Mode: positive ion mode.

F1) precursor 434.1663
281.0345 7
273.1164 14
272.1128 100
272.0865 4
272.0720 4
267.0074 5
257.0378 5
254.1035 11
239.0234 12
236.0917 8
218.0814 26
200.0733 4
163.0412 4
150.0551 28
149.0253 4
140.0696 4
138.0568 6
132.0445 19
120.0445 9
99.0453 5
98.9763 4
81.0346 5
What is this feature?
C18H28NO11+; most likely C18H27NO11 as [M+H]+. No structure assigned. (p = 0.98). RT = 1.1 min.
Chance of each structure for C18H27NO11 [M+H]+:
- O=C(O)c1ccccc1NCC(O)C(OC1OC(CO)C(O)C(O)C1O)C(O)CO (in silico) 11%
- O=C(O)c1ccccc1NCC(O)C(O)C(O)COC1OC(CO)C(O)C(O)C1O (in silico) 6%
- O=C(O)c1ccccc1NCC(O)C(O)C(CO)OC1OC(CO)C(O)C(O)C1O (in silico) 3%
- something else 80%

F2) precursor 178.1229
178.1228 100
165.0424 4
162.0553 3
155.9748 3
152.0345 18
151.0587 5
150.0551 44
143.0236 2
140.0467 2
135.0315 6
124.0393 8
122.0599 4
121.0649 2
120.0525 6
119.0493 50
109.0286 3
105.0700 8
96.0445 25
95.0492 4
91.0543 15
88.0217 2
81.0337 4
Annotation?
Composition C11H16NO+; not identified further. May be an in-source fragment. (p = 0.99). RT = 1.1 min

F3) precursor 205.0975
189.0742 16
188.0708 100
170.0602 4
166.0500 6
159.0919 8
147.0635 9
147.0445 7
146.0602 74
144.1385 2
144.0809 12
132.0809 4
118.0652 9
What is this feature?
Tryptophan, C11H12N2O2, [M+H]+, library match (level 2). SMILES NC(Cc1c[nH]c2ccccc12)C(=O)O The isomer O=C(O)CNCc1c[nH]c2ccccc12 fits about as well. RT = 1.1 min

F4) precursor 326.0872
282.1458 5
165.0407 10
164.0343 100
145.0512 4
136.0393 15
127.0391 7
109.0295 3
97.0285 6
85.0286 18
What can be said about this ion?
Fragment formulas: 164.0343 C8H6NO3+, 136.0393 C7H6NO2+, 127.0391 C6H7O3+, 85.0286 C4H5O2+. C14H16NO8+; most likely C14H15NO8 as [M+H]+. No structure assigned. (p = 0.94). RT = 1.2 min.
Chance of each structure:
- DIBOA + O-Hex, O=C1C(OC2OC(CO)C(O)C(O)C2O)Oc2ccccc2N1O as [M+H-H2O]+ 6%
- O=C1Nc2c(OC3OC(CO)C(O)C(O)C3O)cccc2C1=O as [M+H]+ (in silico) 4%
- O=C1Nc2ccc(OC3OC(CO)C(O)C(O)C3O)cc2C1=O as [M+H]+ (in silico) 3%
- something else 87%

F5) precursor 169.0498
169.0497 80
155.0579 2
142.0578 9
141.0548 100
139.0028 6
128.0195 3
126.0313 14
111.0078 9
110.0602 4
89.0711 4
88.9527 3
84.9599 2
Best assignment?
C8H9O4+; most likely C8H8O4 as [M+H]+. No structure assigned. (p = 0.99). RT = 1.3 min.
Chance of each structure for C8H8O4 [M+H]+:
- 2,6-Dimethoxyquinone, COC1=CC(=O)C=C(OC)C1=O 30%
- 2,5-Dimethoxy-1,4-benzoquinone, COC1=CC(=O)C(OC)=CC1=O 17%
- 4,5-dimethoxycyclohexa-3,5-diene-1,2-dione, COC1=CC(=O)C(=O)C=C1OC 16%
- 3,5-dimethoxycyclohexa-3,5-diene-1,2-dione, COC1=CC(=O)C(=O)C(OC)=C1 8%
- 2,3-Dimethoxy-1,4-benzoquinone, COC1=C(OC)C(=O)C=CC1=O 7%
- something else 22%

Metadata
Source: Zea mays
Acquired on: Q-Exactive
Preparation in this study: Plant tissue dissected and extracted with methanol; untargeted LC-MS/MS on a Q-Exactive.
Treatment: untreated control
Extract: methanol
Material: corn plant tissue
Dataset: Corn-Bacillus Interaction V
